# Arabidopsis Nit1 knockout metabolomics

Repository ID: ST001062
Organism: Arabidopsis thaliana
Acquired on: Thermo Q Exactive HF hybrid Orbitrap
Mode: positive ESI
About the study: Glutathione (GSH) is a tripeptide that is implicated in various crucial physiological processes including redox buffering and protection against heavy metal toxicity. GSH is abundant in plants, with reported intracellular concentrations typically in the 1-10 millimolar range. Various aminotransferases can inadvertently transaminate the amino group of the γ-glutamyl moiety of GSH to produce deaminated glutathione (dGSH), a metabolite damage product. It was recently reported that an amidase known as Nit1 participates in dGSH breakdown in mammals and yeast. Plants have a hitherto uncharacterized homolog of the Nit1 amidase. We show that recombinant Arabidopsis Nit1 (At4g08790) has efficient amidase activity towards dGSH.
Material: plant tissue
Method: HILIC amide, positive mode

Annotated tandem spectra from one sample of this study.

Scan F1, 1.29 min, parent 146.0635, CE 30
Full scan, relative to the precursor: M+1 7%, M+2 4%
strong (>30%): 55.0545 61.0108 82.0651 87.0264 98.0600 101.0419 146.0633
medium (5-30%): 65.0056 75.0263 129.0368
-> Composition C6H12NOS+; not identified further. Class: Sulfoxides.
Annotated peaks: m/z 55.0545 C4H7+ (loss of C2H5NOS); m/z 61.0108 C2H5S+ (loss of C4H7NO); m/z 65.0056 CH5OS+ (loss of C5H7N); m/z 75.0263 C3H7S+ (loss of C3H5NO); m/z 82.0651 C5H8N+ (loss of CH4OS); m/z 87.0264 C4H7S+ (loss of C2H5NO); m/z 98.0600 C5H8NO+ (loss of CH4S); m/z 101.0419 C5H9S+ (loss of CH3NO); m/z 129.0368 C6H9OS+ (loss of NH3); m/z 146.0633 C6H12NOS+ precursor

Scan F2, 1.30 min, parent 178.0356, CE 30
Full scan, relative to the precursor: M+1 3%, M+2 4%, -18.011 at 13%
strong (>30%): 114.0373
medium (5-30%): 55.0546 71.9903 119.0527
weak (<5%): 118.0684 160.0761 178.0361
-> sulforaphane, C6H11NOS2, [M+H]+, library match (level 2). SMILES CS(=O)CCCCN=C=S. (Sulfoxides).
Annotated peaks: m/z 55.0546 C4H7+; m/z 71.9903 C2H2NS+; m/z 114.0373 C5H8NS+ (loss of CH4OS); m/z 118.0684 C5H12NS+ (loss of COS); m/z 119.0527 C5H11OS+ (loss of CHNS); m/z 178.0361 C6H12NOS2+ precursor

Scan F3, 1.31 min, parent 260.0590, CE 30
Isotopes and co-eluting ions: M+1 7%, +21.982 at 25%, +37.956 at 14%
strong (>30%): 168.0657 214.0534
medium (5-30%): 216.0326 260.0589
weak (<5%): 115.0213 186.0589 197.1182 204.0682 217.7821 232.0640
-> Composition C10H14NO5S+; not identified further. Class: Carboxylic acids and derivatives.
Annotated peaks: m/z 168.0657 C8H10NO3+ (loss of C2H4O2S); m/z 214.0534 C9H12NO3S+ (loss of CH2O2); m/z 216.0326 C8H10NO4S+ (loss of C2H4O); m/z 232.0640 C9H14NO4S+ (loss of CO); m/z 260.0589 C10H14NO5S+ precursor

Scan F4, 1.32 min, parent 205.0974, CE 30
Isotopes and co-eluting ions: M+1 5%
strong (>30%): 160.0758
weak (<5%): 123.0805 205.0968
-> C11H13N2O2+; most likely C11H12N2O2 as [M+H]+. No structure assigned.
Annotated peaks: m/z 160.0758 C10H10NO+ (loss of CH3NO); m/z 205.0968 C11H13N2O2+ precursor

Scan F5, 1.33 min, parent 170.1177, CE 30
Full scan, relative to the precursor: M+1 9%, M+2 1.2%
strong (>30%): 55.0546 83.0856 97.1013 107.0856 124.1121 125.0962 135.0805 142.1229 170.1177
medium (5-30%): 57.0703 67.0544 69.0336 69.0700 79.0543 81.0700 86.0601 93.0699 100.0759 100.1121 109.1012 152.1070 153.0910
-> Composition C9H16NO2+; not identified further.
Annotated peaks: m/z 55.0546 C4H7+; m/z 57.0703 C4H9+; m/z 67.0544 C5H7+; m/z 69.0336 C4H5O+; m/z 69.0700 C5H9+; m/z 79.0543 C6H7+ (loss of C3H9NO2); m/z 81.0700 C6H9+ (loss of C3H7NO2); m/z 83.0856 C6H11+ (loss of C3H5NO2); m/z 86.0601 C4H8NO+ (loss of C5H8O); m/z 93.0699 C7H9+ (loss of C2H7NO2); m/z 97.1013 C7H13+ (loss of C2H3NO2); m/z 100.0759 C5H10NO+ (loss of C4H6O); m/z 100.1121 C6H14N+ (loss of C3H2O2); m/z 107.0856 C8H11+ (loss of CH5NO2); m/z 109.1012 C8H13+ (loss of CH3NO2); m/z 124.1121 C8H14N+ (loss of CH2O2); m/z 125.0962 C8H13O+ (loss of CH3NO); m/z 135.0805 C9H11O+ (loss of H2O + NH3); m/z 142.1229 C8H16NO+ (loss of CO); m/z 152.1070 C9H14NO+ (loss of H2O); m/z 153.0910 C9H13O2+ (loss of NH3); m/z 170.1177 C9H16NO2+ precursor

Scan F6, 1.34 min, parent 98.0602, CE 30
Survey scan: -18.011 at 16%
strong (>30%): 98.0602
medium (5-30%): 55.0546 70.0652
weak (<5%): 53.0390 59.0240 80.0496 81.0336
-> Composition C5H8NO+; not identified further. May be an in-source fragment.
Annotated peaks: m/z 53.0390 C4H5+ (loss of CH3NO); m/z 55.0546 C4H7+ (loss of HNCO); m/z 70.0652 C4H8N+ (loss of CO); m/z 80.0496 C5H6N+ (loss of H2O); m/z 81.0336 C5H5O+ (loss of NH3); m/z 98.0602 C5H8NO+ precursor

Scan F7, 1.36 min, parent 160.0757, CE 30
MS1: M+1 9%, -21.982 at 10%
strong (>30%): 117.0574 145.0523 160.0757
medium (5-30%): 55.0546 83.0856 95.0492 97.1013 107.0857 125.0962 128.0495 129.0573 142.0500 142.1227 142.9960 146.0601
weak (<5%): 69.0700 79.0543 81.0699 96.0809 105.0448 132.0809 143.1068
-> Composition C10H10NO+; not identified further. May be an in-source fragment.
Annotated peaks: m/z 55.0546 C4H7+; m/z 79.0543 C6H7+ (loss of C4H3NO); m/z 95.0492 C6H7O+ (loss of C4H3N); m/z 117.0574 C8H7N+•; m/z 128.0495 C9H6N+ (loss of CH4O); m/z 132.0809 C9H10N+ (loss of CO); m/z 145.0523 C9H7NO+•; m/z 146.0601 C9H8NO+ (loss of CH2); m/z 160.0757 C10H10NO+ precursor

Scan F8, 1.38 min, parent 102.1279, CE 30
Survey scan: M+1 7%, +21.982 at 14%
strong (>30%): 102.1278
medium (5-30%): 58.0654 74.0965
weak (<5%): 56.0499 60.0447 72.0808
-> C6H16N+; most likely C6H15N as [M+H]+. No structure assigned. Class: Organonitrogen compounds.
Annotated peaks: m/z 58.0654 C3H8N+ (loss of C3H8); m/z 72.0808 C4H10N+ (loss of C2H6); m/z 74.0965 C4H12N+ (loss of C2H4); m/z 102.1278 C6H16N+ precursor
Ranked candidates for C6H15N [M+H]+: Triethylamine, CCN(CC)CC 0.45; not listed 0.55
